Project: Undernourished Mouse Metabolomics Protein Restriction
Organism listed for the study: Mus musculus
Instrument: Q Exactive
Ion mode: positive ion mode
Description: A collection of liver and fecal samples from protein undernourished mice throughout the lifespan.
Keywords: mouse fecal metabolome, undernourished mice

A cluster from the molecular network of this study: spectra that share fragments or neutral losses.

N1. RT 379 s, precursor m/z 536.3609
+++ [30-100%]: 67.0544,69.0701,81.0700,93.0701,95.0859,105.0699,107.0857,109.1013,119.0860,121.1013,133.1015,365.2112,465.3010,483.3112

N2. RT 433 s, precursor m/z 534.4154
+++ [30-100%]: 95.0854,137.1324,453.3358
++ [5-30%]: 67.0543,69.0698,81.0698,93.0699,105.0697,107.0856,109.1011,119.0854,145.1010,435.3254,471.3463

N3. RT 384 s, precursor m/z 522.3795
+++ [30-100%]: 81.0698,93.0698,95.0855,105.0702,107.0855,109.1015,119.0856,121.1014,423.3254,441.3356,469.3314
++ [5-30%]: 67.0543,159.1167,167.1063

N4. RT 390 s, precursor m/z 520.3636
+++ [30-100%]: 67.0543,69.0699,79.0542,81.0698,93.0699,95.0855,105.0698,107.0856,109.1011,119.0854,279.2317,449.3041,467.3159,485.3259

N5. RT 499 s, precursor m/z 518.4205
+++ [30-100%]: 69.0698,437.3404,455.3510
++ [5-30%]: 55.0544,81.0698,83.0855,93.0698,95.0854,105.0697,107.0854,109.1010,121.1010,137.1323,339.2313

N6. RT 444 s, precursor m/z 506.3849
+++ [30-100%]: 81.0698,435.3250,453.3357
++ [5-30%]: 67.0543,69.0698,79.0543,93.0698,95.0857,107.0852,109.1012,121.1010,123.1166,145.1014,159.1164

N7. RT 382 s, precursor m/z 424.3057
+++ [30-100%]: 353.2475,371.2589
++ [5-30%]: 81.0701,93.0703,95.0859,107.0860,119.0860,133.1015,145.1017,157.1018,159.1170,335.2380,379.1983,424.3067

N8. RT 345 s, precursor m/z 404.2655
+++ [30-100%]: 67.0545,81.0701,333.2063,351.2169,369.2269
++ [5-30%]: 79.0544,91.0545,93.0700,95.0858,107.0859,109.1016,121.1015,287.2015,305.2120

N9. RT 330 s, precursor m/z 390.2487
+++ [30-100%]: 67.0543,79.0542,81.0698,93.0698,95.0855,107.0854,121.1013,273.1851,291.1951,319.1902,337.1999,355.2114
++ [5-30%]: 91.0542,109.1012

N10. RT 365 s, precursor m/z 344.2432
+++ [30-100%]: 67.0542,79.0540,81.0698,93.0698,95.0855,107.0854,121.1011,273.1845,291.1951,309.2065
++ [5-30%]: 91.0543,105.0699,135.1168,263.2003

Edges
N6 = N7 +C6H10 (82.0792)
N3 = N6 +O (15.9947)
N2 = N6 +C2H4 (28.0305)
N1 = N3 +O -H2 (13.9814)
N3 = N10 +C12H18O (178.1364)
N2 = N5 +O (15.9949)
N8 = N10 +C2H4O2 (60.0223)
N9 = N10 +CH2O2 (46.0056)
N4 = N10 +C12H16O (176.1204)

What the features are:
N7: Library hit: 3-Dehydrocholic acid; C24H38O5; [M+NH4]+; CC(CCC(=O)O)C1CCC2C3C(O)CC4CC(=O)CCC4(C)C3CC(O)C12C.
N6: Likely formula C30H48O5 ([M+NH4]+, ion C30H52NO5+).
N3: Ion formula C30H52NO6+; adduct and structure open.
N2: Ion formula probably C32H56NO5+. (p = 0.65)
N1: Likely formula C30H46O7 ([M+NH4]+, ion C30H50NO7+).
N10: Assigned ions: 309.2065 C18H29O4+, 291.1951 C18H27O3+, 273.1845 C18H25O2+. Level 3: related to the [M+NH4]+ ion of Limaprost, CCCCC(C)CC(O)C=CC1C(O)CC(=O)C1CCCCC=CC(=O)O, with -C4H6 (-54.0470 Da). (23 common, 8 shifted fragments) Likely C18H30O5, observed as [M+NH4]+. Treat the relationship as a lead only.
N5: Ion formula probably C32H56NO4+.
N8: Likely formula C20H34O7 ([M+NH4]+, ion C20H38NO7+).
N9: Likely formula C19H32O7 ([M+NH4]+, ion C19H36NO7+).
N4: Likely formula C30H46O6 ([M+NH4]+, ion C30H50NO6+).
